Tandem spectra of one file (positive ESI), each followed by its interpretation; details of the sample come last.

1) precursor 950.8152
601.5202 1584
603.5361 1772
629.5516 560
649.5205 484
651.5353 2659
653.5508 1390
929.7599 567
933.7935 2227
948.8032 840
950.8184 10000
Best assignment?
Fragment formulas: 933.7935 C61H105O6+, 653.5508 C43H73O4+, 651.5353 C43H71O4+, 629.5516 C41H73O4+, 603.5361 C39H71O4+, 601.5202 C39H69O4+. Ion formula C61H108NO6+; adduct and structure open. Class: Glycerolipids. (p = 1.00). Eluted at 622 s.

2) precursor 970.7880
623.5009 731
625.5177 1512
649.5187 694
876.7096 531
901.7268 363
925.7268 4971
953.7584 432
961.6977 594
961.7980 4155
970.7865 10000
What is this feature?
Fragment formulas: 925.7268 C61H97O6+, 625.5177 C41H69O4+, 623.5009 C41H67O4+. Level 3: TG 60:11 | C63H100O6 | [M+NH4]+. Eluted at 599 s.

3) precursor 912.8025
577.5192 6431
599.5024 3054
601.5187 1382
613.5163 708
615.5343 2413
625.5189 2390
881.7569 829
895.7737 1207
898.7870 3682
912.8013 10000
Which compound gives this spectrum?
Fragments: 898.7870 C57H104NO6+, 599.5024 C39H67O4+, 577.5192 C37H69O4+. Ion formula C58H106NO6+; adduct and structure open. (p = 0.99). Eluted at 621 s.

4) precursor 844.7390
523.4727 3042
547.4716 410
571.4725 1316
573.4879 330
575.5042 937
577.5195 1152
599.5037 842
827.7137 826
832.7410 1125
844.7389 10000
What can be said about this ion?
Fragment formulas: 577.5195 C37H69O4+, 575.5042 C37H67O4+, 571.4725 C37H63O4+, 523.4727 C33H63O4+. Ion formula C53H98NO6+; adduct and structure open. (p = 0.99). Eluted at 603 s.

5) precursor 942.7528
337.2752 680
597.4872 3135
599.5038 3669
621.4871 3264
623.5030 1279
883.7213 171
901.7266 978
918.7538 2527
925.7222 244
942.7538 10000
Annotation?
Ion formula C61H100NO6+; adduct and structure open. Class: Glycerolipids. (p = 0.97). Eluted at 586 s.

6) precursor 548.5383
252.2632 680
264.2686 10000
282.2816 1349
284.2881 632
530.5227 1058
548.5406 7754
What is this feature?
Fragments are those of a ceramide. Mass fits Cer 18:1;O2/18:0, C36H71NO3, as [M+H-H2O]+. Eluted at 612 s.

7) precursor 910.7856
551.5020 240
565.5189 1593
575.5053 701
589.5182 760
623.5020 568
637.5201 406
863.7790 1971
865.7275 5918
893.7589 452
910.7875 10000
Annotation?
Fragment formulas: 893.7589 C58H101O6+, 865.7275 C56H97O6+, 623.5020 C41H67O4+, 589.5182 C38H69O4+, 575.5053 C37H67O4+, 565.5189 C36H69O4+. Ion formula C58H104NO6+; adduct and structure open. (p = 0.98). Eluted at 619 s.

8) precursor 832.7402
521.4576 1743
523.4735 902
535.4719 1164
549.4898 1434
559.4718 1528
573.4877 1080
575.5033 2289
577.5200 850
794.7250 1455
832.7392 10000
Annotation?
Main product ions: 794.7250 C49H96NO6+, 575.5033 C37H67O4+, 559.4718 C36H63O4+, 549.4898 C35H65O4+, 535.4719 C34H63O4+, 521.4576 C33H61O4+. Ion formula C52H98NO6+; adduct and structure open. (p = 0.96). Eluted at 603 s.

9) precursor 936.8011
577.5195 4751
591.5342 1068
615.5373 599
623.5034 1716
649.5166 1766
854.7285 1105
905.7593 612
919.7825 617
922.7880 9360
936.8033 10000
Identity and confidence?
Main product ions: 922.7880 C59H104NO6+, 854.7285 C54H96NO6+, 649.5166 C43H69O4+, 623.5034 C41H67O4+, 591.5342 C38H71O4+, 577.5195 C37H69O4+. Ion formula C60H106NO6+; adduct and structure open. Class: Glycerolipids. (p = 0.94). Eluted at 619 s.

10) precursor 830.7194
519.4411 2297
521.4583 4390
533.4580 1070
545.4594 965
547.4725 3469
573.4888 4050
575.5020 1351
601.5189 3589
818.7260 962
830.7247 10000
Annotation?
Fragment formulas: 601.5189 C39H69O4+, 573.4888 C37H65O4+, 547.4725 C35H63O4+, 521.4583 C33H61O4+. Ion formula C52H96NO6+; adduct and structure open. (p = 0.98). Eluted at 591 s.

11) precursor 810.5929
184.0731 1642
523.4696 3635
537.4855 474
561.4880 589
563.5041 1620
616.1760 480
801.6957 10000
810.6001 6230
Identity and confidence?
No confident match or formula. Eluted at 618 s.

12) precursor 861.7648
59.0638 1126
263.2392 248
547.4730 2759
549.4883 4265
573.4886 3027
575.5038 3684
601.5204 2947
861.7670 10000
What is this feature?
Ion formula C53H101N2O6+; adduct and structure open. Another ion of the same compound would help confirm this. (p = 0.91). Eluted at 606 s.

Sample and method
Organism: Rattus norvegicus
Preparation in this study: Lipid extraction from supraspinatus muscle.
Run details: setting: right shoulder; time: 10 days after surgery; health: rotator cuff tear; material: supraspinatus muscle
Project: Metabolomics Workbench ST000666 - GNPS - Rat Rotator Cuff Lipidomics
